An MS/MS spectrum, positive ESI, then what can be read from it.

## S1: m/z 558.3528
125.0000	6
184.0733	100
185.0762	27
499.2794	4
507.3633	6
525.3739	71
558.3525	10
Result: Composition C27H54NNaO7P+; not identified further. Another ion of the same compound would help confirm this. Observed at 135 s.

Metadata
Source: Mus musculus
Sample: material: plasma; treatment: maternal Western diet plus BPA; time: 10 months
Title: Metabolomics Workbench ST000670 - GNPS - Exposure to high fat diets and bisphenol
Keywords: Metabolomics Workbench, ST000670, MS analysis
